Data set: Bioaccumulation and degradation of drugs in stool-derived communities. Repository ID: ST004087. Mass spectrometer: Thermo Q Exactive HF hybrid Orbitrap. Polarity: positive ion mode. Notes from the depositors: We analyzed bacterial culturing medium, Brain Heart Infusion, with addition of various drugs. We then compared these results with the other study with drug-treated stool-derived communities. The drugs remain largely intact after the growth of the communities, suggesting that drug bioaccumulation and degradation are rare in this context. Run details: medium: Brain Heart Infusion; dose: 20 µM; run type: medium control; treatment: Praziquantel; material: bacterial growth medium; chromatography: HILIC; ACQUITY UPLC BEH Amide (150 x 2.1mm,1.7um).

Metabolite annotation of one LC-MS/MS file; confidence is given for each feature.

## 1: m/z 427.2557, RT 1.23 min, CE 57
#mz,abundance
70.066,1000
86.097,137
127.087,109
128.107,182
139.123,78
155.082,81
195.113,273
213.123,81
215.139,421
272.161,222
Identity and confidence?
C20H35N4O6+; most likely C20H34N4O6 as [M+H]+. No structure assigned. Confidence 0.89.
Ranked candidates for C20H34N4O6 [M+H]+: CC(=O)NC(CC(C)C)C(=O)NCC(=O)N1CCCC1C(=O)NC(C(=O)O)C(C)C (in silico) (0.12) | none of these (0.88)
Peak assignments: m/z 272.161 C12H22N3O4+ (C8H13NO2 lost) | m/z 215.139 C10H19N2O3+ | m/z 195.113 C10H15N2O2+ | m/z 155.082 C7H11N2O2+ | m/z 139.123 C8H15N2+ | m/z 128.107 C7H14NO+ | m/z 127.087 C6H11N2O+ | m/z 86.097 C5H12N+ | m/z 70.066 C4H8N+

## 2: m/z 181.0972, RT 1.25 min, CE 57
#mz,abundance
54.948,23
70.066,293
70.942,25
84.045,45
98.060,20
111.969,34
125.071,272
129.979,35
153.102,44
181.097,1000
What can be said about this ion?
The ion is C9H13N2O2+. May be an in-source fragment. Confidence 0.99.
Peak assignments: m/z 181.097 C9H13N2O2+ (precursor) | m/z 153.102 C8H13N2O+ (CO lost) | m/z 125.071 C6H9N2O+ (C3H4O lost) | m/z 98.060 C5H8NO+ (C4H5NO lost) | m/z 84.045 C4H6NO+ (C5H7NO lost) | m/z 70.066 C4H8N+ (C5H5NO2 lost)

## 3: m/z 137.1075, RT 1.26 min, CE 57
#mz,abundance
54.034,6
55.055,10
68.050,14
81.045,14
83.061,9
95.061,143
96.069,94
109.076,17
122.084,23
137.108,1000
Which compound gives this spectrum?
The ion is C8H13N2+. Confidence 1.00.
Ranked candidates for C8H13N2 [M]+: 1-methyl-5,6,7,8-tetrahydroimidazo[1,2-a]pyridin-1-ium, C[n+]1ccn2c1CCCC2 (0.23) | none of these (0.77)
Peak assignments: m/z 137.108 C8H13N2+ (precursor) | m/z 122.084 C7H10N2+• | m/z 109.076 C6H9N2+ (C2H4 lost) | m/z 95.061 C5H7N2+ (C3H6 lost) | m/z 83.061 C4H7N2+ (C4H6 lost) | m/z 81.045 C4H5N2+ (C4H8 lost) | m/z 68.050 C4H6N+ (C4H7N lost) | m/z 55.055 C4H7+ (C4H6N2 lost)

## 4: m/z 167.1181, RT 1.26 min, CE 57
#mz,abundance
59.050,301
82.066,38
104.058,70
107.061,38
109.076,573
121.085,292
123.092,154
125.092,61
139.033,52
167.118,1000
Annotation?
The ion is C9H15N2O+. Confidence 0.97.
Peak assignments: m/z 167.118 C9H15N2O+ (precursor) | m/z 123.092 C7H11N2+ (C2H4O lost) | m/z 109.076 C6H9N2+ (C3H6O lost) | m/z 107.061 C6H7N2+ (C3H8O lost) | m/z 82.066 C5H8N+ (C4H7NO lost) | m/z 59.050 C3H7O+ (C6H8N2 lost)

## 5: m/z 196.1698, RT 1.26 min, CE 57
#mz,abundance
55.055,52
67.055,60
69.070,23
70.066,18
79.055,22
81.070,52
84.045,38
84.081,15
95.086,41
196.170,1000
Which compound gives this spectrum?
C12H22NO+; most likely C12H21NO as [M+H]+. No structure assigned. Confidence 0.75.
Ranked candidates for C12H21NO [M+H]+: 5-[(E)-oct-1-enyl]pyrrolidin-2-one, CCCCCCC=CC1CCC(=O)N1 (0.16) | none of these (0.84)
Peak assignments: m/z 196.170 C12H22NO+ (precursor) | m/z 95.086 C7H11+ (C5H11NO lost) | m/z 84.081 C5H10N+ (C7H12O lost) | m/z 84.045 C4H6NO+ (C8H16 lost) | m/z 81.070 C6H9+ (C6H13NO lost) | m/z 79.055 C6H7+ (C6H15NO lost) | m/z 70.066 C4H8N+ (C8H14O lost) | m/z 69.070 C5H9+ (C7H13NO lost) | m/z 67.055 C5H7+ (C7H15NO lost) | m/z 55.055 C4H7+ (C8H15NO lost)

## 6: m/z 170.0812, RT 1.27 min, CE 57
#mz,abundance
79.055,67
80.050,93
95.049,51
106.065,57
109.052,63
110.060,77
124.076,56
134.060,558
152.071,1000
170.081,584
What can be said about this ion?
C8H12NO3+; most likely C8H11NO3 as [M+H]+. No structure assigned. Confidence 0.96.
Ranked candidates for C8H11NO3 [M+H]+: pyridoxine, Cc1ncc(CO)c(CO)c1O (0.37) | none of these (0.63)
Peak assignments: m/z 170.081 C8H12NO3+ (precursor) | m/z 152.071 C8H10NO2+ (H2O lost) | m/z 134.060 C8H8NO+ (2 H2O lost) | m/z 124.076 C7H10NO+ (CH2O2 lost) | m/z 110.060 C6H8NO+ (C2H4O2 lost) | m/z 106.065 C7H8N+ (CH2O2 + H2O lost) | m/z 95.049 C6H7O+ (C2H5NO2 lost) | m/z 80.050 C5H6N+ (C3H6O3 lost) | m/z 79.055 C6H7+ (C2H5NO3 lost)

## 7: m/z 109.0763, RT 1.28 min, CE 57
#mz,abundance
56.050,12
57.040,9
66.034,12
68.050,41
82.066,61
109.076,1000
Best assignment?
The ion is C6H9N2+. Confidence 0.92.
Peak assignments: m/z 109.076 C6H9N2+ (precursor) | m/z 82.066 C5H8N+ (HCN lost) | m/z 68.050 C4H6N+ (C2H3N lost) | m/z 66.034 C4H4N+ (C2H5N lost) | m/z 56.050 C3H6N+ (C3H3N lost)

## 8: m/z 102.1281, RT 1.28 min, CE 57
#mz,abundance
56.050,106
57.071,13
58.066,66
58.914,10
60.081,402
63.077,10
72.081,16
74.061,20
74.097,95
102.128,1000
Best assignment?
The ion is C6H16N+. Class: Organonitrogen compounds. Confidence 1.00.
Peak assignments: m/z 102.128 C6H16N+ (precursor) | m/z 74.097 C4H12N+ (C2H4 lost) | m/z 60.081 C3H10N+ (C3H6 lost) | m/z 58.066 C3H8N+ (C3H8 lost)

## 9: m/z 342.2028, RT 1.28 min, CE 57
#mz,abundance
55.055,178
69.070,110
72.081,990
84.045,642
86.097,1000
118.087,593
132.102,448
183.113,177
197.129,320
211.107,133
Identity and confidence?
The ion is C16H28N3O5+. Confidence 1.00.
Ranked candidates: Glu-Ile-Val, CCC(C)C(NC(=O)C(N)CCC(=O)O)C(=O)NC(C(=O)O)C(C)C as [M+H-H2O]+ (0.11) | CCC(C)C(NC(=O)C1CCC(=O)N1)C(=O)NC(C(=O)O)C(C)C as [M+H]+ (in silico) (0.09) | none of these (0.80)
Peak assignments: m/z 211.107 C10H15N2O3+ (C6H13NO2 lost) | m/z 197.129 C10H17N2O2+ (C6H11NO3 lost) | m/z 183.113 C9H15N2O2+ (C7H13NO3 lost) | m/z 132.102 C6H14NO2+ | m/z 118.087 C5H12NO2+ | m/z 86.097 C5H12N+ | m/z 84.045 C4H6NO+ | m/z 72.081 C4H10N+ | m/z 69.070 C5H9+ | m/z 55.055 C4H7+

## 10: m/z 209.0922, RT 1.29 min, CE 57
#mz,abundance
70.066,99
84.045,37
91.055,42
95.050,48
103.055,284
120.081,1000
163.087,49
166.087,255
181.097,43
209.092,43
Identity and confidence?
The ion is C10H13N2O3+. Confidence 1.00.
Peak assignments: m/z 209.092 C10H13N2O3+ (precursor) | m/z 181.097 C9H13N2O2+ (CO lost) | m/z 166.087 C9H12NO2+ (HNCO lost) | m/z 163.087 C9H11N2O+ (CH2O2 lost) | m/z 120.081 C8H10N+ (C2H3NO3 lost) | m/z 103.055 C8H7+ (C2H6N2O3 lost) | m/z 95.050 C6H7O+ (C4H6N2O2 lost) | m/z 91.055 C7H7+ (C3H6N2O3 lost) | m/z 70.066 C4H8N+ (C6H5NO3 lost)

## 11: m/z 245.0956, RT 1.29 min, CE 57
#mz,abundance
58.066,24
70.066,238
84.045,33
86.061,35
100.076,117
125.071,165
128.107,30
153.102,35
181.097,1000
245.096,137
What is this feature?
C10H17N2O3S+; most likely C10H16N2O3S as [M+H]+. No structure assigned. Confidence 0.95.
Ranked candidates for C10H16N2O3S [M+H]+: Cyclo(L-Pro-OMet), C[S+]([O-])CCC1NC(=O)C2CCCN2C1=O (0.49) | none of these (0.51)
Peak assignments: m/z 245.096 C10H17N2O3S+ (precursor) | m/z 181.097 C9H13N2O2+ (CH4OS lost) | m/z 125.071 C6H9N2O+ (C4H8O2S lost) | m/z 100.076 C5H10NO+ (C5H7NO2S lost) | m/z 70.066 C4H8N+ (C6H9NO3S lost)

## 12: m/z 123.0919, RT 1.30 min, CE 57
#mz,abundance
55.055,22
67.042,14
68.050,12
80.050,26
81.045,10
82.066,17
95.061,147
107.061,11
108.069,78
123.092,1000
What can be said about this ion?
The ion is C7H11N2+. Class: Diazines. Confidence 1.00.
Peak assignments: m/z 123.092 C7H11N2+ (precursor) | m/z 108.069 C6H8N2+• | m/z 107.061 C6H7N2+ (CH4 lost) | m/z 95.061 C5H7N2+ (C2H4 lost) | m/z 82.066 C5H8N+ (C2H3N lost) | m/z 81.045 C4H5N2+ (C3H6 lost) | m/z 80.050 C5H6N+ (C2H5N lost) | m/z 68.050 C4H6N+ (C3H5N lost) | m/z 55.055 C4H7+ (C3H4N2 lost)

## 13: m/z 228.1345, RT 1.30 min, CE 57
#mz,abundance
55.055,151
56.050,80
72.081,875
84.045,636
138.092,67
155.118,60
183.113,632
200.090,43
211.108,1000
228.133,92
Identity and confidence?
C10H18N3O3+; most likely C10H17N3O3 as [M+H]+. No structure assigned. Confidence 0.93.
Ranked candidates for C10H17N3O3 [M+H]+: CC(C)C1NC(=O)C(CCC(N)=O)NC1=O (in silico) (0.19) | none of these (0.81)
Peak assignments: m/z 228.133 C10H18N3O3+ (precursor) | m/z 211.108 C10H15N2O3+ (NH3 lost) | m/z 183.113 C9H15N2O2+ (CH3NO lost) | m/z 155.118 C8H15N2O+ (C2H3NO2 lost) | m/z 138.092 C8H12NO+ (C2H6N2O2 lost) | m/z 84.045 C4H6NO+ (C6H12N2O2 lost) | m/z 72.081 C4H10N+ (C6H8N2O3 lost) | m/z 56.050 C3H6N+ (C7H12N2O3 lost) | m/z 55.055 C4H7+ (C6H11N3O3 lost)

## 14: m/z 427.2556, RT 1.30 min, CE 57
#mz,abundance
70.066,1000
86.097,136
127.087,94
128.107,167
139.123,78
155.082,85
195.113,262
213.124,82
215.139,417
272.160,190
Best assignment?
C20H35N4O6+; most likely C20H34N4O6 as [M+H]+. No structure assigned. Confidence 0.89.
Ranked candidates for C20H34N4O6 [M+H]+: CC(=O)NC(CC(C)C)C(=O)NCC(=O)N1CCCC1C(=O)NC(C(=O)O)C(C)C (in silico) (0.12) | none of these (0.88)
Peak assignments: m/z 215.139 C10H19N2O3+ | m/z 213.124 C10H17N2O3+ | m/z 195.113 C10H15N2O2+ | m/z 155.082 C7H11N2O2+ | m/z 139.123 C8H15N2+ | m/z 128.107 C7H14NO+ | m/z 127.087 C6H11N2O+ | m/z 86.097 C5H12N+ | m/z 70.066 C4H8N+

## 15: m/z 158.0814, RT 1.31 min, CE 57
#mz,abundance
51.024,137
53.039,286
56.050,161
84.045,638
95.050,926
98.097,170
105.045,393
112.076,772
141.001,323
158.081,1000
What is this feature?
The ion is C7H12NO3+. Confidence 1.00.
Peak assignments: m/z 158.081 C7H12NO3+ (precursor) | m/z 112.076 C6H10NO+ (CH2O2 lost) | m/z 95.050 C6H7O+ (CH5NO2 lost) | m/z 84.045 C4H6NO+ (C3H6O2 lost) | m/z 56.050 C3H6N+ (C4H6O3 lost) | m/z 53.039 C4H5+ (C3H7NO3 lost) | m/z 51.024 C4H3+ (C3H9NO3 lost)

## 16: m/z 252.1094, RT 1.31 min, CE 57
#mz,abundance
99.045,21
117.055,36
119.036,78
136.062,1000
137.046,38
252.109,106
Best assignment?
[M+H]+ of Deoxyadenosine (C10H13N5O3); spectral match. Nc1ncnc2c1ncn2C1CC(O)C(CO)O1 Ambiguous: cordycepin (Nc1ncnc2c1ncn2C1OC(CO)CC1O) fits too.
Peak assignments: m/z 252.109 C10H14N5O3+ (precursor) | m/z 137.046 C5H5N4O+ (C5H9NO2 lost) | m/z 136.062 C5H6N5+ (C5H8O3 lost) | m/z 119.036 C5H3N4+ (C5H11NO3 lost)

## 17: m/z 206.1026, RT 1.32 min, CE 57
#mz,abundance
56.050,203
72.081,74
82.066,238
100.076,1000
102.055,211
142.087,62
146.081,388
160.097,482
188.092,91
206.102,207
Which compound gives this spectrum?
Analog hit: a known compound | CC(=O)OC(C)C(NC(C)C(O)O)C(=O)O | [M+H]+ | delta -30.0106 | -CH2O. Ion C8H16NO5+, neutral C8H15NO5. The scaffold is a hypothesis.
Peak assignments: m/z 206.102 C8H16NO5+ (precursor) | m/z 188.092 C8H14NO4+ (H2O lost) | m/z 160.097 C7H14NO3+ (CH2O2 lost) | m/z 146.081 C6H12NO3+ (C2H4O2 lost) | m/z 142.087 C7H12NO2+ (CH2O2 + H2O lost) | m/z 102.055 C4H8NO2+ (C4H8O3 lost) | m/z 100.076 C5H10NO+ (C3H6O4 lost) | m/z 82.066 C5H8N+ (C3H8O5 lost) | m/z 56.050 C3H6N+ (C5H10O5 lost)

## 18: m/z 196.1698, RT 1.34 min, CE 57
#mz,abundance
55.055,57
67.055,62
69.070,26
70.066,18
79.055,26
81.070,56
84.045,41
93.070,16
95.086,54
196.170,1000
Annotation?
C12H22NO+; most likely C12H21NO as [M+H]+. No structure assigned. Confidence 0.75.
Ranked candidates for C12H21NO [M+H]+: 5-[(E)-oct-1-enyl]pyrrolidin-2-one, CCCCCCC=CC1CCC(=O)N1 (0.16) | none of these (0.84)
Peak assignments: m/z 196.170 C12H22NO+ (precursor) | m/z 95.086 C7H11+ (C5H11NO lost) | m/z 93.070 C7H9+ (C5H13NO lost) | m/z 84.045 C4H6NO+ (C8H16 lost) | m/z 81.070 C6H9+ (C6H13NO lost) | m/z 79.055 C6H7+ (C6H15NO lost) | m/z 70.066 C4H8N+ (C8H14O lost) | m/z 69.070 C5H9+ (C7H13NO lost) | m/z 67.055 C5H7+ (C7H15NO lost) | m/z 55.055 C4H7+ (C8H15NO lost)

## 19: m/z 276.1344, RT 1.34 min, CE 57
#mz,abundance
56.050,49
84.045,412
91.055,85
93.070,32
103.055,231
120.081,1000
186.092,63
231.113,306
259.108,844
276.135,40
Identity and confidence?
The ion is C14H18N3O3+. Class: Carboxylic acids and derivatives. Confidence 1.00.
Ranked candidates for C14H17N3O3 [M+H]+: Cyclo(S-Phe-S-Gln), NC(=O)CCC1NC(=O)C(Cc2ccccc2)NC1=O (0.30) | none of these (0.70)
Peak assignments: m/z 276.135 C14H18N3O3+ (precursor) | m/z 259.108 C14H15N2O3+ (NH3 lost) | m/z 231.113 C13H15N2O2+ (CH3NO lost) | m/z 186.092 C12H12NO+ (C2H6N2O2 lost) | m/z 120.081 C8H10N+ (C6H8N2O3 lost) | m/z 103.055 C8H7+ (C6H11N3O3 lost) | m/z 91.055 C7H7+ (C7H11N3O3 lost) | m/z 84.045 C4H6NO+ (C10H12N2O2 lost) | m/z 56.050 C3H6N+

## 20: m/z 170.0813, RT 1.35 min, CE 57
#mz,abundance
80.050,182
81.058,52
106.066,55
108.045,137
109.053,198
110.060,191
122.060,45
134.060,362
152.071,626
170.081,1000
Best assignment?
C8H12NO3+; most likely C8H11NO3 as [M+H]+. No structure assigned. Class: Pyridines and derivatives. Confidence 0.96.
Ranked candidates for C8H11NO3 [M+H]+: pyridoxine, Cc1ncc(CO)c(CO)c1O (0.37) | none of these (0.63)
Peak assignments: m/z 170.081 C8H12NO3+ (precursor) | m/z 152.071 C8H10NO2+ (H2O lost) | m/z 134.060 C8H8NO+ (2 H2O lost) | m/z 122.060 C7H8NO+ (CH4O2 lost) | m/z 110.060 C6H8NO+ (C2H4O2 lost) | m/z 109.053 C6H7NO+• | m/z 108.045 C6H6NO+ (C2H6O2 lost) | m/z 106.066 C7H8N+ (CH2O2 + H2O lost) | m/z 80.050 C5H6N+ (C3H6O3 lost)

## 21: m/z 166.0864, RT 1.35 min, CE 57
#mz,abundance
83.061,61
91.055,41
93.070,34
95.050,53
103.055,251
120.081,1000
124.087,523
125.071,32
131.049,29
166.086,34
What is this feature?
The ion is C9H12NO2+. May be an in-source fragment. Confidence 1.00.
Peak assignments: m/z 166.086 C9H12NO2+ (precursor) | m/z 120.081 C8H10N+ (CH2O2 lost) | m/z 103.055 C8H7+ (CH5NO2 lost) | m/z 95.050 C6H7O+ (C3H5NO lost) | m/z 91.055 C7H7+ (C2H5NO2 lost)

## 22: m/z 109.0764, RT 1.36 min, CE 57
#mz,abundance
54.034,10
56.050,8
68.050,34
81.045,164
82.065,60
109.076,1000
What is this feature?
The ion is C6H9N2+. Confidence 1.00.
Peak assignments: m/z 109.076 C6H9N2+ (precursor) | m/z 82.065 C5H8N+ (HCN lost) | m/z 81.045 C4H5N2+ (C2H4 lost) | m/z 68.050 C4H6N+ (C2H3N lost) | m/z 56.050 C3H6N+ (C3H3N lost) | m/z 54.034 C3H4N+ (C3H5N lost)

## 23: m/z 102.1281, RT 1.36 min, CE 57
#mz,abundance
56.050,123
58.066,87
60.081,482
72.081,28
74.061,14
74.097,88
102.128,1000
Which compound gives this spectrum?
The ion is C6H16N+. Confidence 1.00.
Peak assignments: m/z 102.128 C6H16N+ (precursor) | m/z 74.097 C4H12N+ (C2H4 lost) | m/z 72.081 C4H10N+ (C2H6 lost) | m/z 60.081 C3H10N+ (C3H6 lost) | m/z 58.066 C3H8N+ (C3H8 lost)

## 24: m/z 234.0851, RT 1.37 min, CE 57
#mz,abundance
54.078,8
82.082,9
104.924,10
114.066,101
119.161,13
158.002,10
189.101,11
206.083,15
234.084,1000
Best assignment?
C9H13N3NaO3+; most likely C9H13N3O3 as [M+Na]+. No structure assigned. Class: Carboxylic acids and derivatives. Another ion of the same compound would help confirm this. Confidence 0.91.
Peak assignments: m/z 234.084 C9H13N3NaO3+ (precursor) | m/z 114.066 C4H8N3O+ (C5H5NaO2 lost)

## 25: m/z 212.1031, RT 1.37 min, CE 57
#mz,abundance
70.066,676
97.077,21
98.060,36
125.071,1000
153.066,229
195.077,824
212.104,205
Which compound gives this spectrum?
The ion is C9H14N3O3+. Class: Carboxylic acids and derivatives. May be an in-source fragment. Confidence 1.00.
Peak assignments: m/z 212.104 C9H14N3O3+ (precursor) | m/z 195.077 C9H11N2O3+ (NH3 lost) | m/z 153.066 C7H9N2O2+ (C2H5NO lost) | m/z 125.071 C6H9N2O+ (C3H5NO2 lost) | m/z 70.066 C4H8N+ (C5H6N2O3 lost)

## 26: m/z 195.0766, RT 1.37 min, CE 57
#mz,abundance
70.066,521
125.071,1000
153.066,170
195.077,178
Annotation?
The ion is C9H11N2O3+. Confidence 1.00.
Peak assignments: m/z 195.077 C9H11N2O3+ (precursor) | m/z 153.066 C7H9N2O2+ (C2H2O lost) | m/z 125.071 C6H9N2O+ (C3H2O2 lost) | m/z 70.066 C4H8N+ (C5H3NO3 lost)

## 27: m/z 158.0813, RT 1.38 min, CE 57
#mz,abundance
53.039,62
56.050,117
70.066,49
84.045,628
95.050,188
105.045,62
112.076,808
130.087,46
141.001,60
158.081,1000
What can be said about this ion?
The ion is C7H12NO3+. Confidence 1.00.
Peak assignments: m/z 158.081 C7H12NO3+ (precursor) | m/z 130.087 C6H12NO2+ (CO lost) | m/z 112.076 C6H10NO+ (CH2O2 lost) | m/z 95.050 C6H7O+ (CH5NO2 lost) | m/z 84.045 C4H6NO+ (C3H6O2 lost) | m/z 70.066 C4H8N+ (C3H4O3 lost) | m/z 56.050 C3H6N+ (C4H6O3 lost) | m/z 53.039 C4H5+ (C3H7NO3 lost)

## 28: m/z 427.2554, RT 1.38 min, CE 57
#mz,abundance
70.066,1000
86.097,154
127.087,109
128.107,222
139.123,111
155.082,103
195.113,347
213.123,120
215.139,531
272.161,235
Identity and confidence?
C20H35N4O6+; most likely C20H34N4O6 as [M+H]+. No structure assigned. Class: Polypeptides. Confidence 0.89.
Ranked candidates for C20H34N4O6 [M+H]+: CC(=O)NC(CC(C)C)C(=O)NCC(=O)N1CCCC1C(=O)NC(C(=O)O)C(C)C (in silico) (0.12) | none of these (0.88)
Peak assignments: m/z 272.161 C12H22N3O4+ (C8H13NO2 lost) | m/z 215.139 C10H19N2O3+ | m/z 213.123 C10H17N2O3+ | m/z 195.113 C10H15N2O2+ | m/z 155.082 C7H11N2O2+ | m/z 139.123 C8H15N2+ | m/z 128.107 C7H14NO+ | m/z 127.087 C6H11N2O+ | m/z 86.097 C5H12N+ | m/z 70.066 C4H8N+

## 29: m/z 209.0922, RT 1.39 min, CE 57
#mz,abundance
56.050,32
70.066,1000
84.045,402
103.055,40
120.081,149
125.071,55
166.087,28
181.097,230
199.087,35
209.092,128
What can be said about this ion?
The ion is C10H13N2O3+. Confidence 0.99.
Peak assignments: m/z 209.092 C10H13N2O3+ (precursor) | m/z 181.097 C9H13N2O2+ (CO lost) | m/z 125.071 C6H9N2O+ (C4H4O2 lost) | m/z 120.081 C8H10N+ (C2H3NO3 lost) | m/z 103.055 C8H7+ (C2H6N2O3 lost) | m/z 84.045 C4H6NO+ (C6H7NO2 lost) | m/z 70.066 C4H8N+ (C6H5NO3 lost)

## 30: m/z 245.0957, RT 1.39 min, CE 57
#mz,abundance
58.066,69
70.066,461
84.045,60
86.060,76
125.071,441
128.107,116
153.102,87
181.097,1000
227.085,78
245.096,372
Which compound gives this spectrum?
C10H17N2O3S+; most likely C10H16N2O3S as [M+H]+. No structure assigned. Confidence 0.96.
Ranked candidates for C10H16N2O3S [M+H]+: Cyclo(L-Pro-OMet), C[S+]([O-])CCC1NC(=O)C2CCCN2C1=O (0.49) | none of these (0.51)
Peak assignments: m/z 245.096 C10H17N2O3S+ (precursor) | m/z 227.085 C10H15N2O2S+ (H2O lost) | m/z 181.097 C9H13N2O2+ (CH4OS lost) | m/z 153.102 C8H13N2O+ (C2H4O2S lost) | m/z 128.107 C7H14NO+ (C3H3NO2S lost) | m/z 125.071 C6H9N2O+ (C4H8O2S lost) | m/z 86.060 C4H8NO+ (C6H9NO2S lost) | m/z 84.045 C4H6NO+ (C6H11NO2S lost) | m/z 70.066 C4H8N+ (C6H9NO3S lost) | m/z 58.066 C3H8N+ (C7H9NO3S lost)
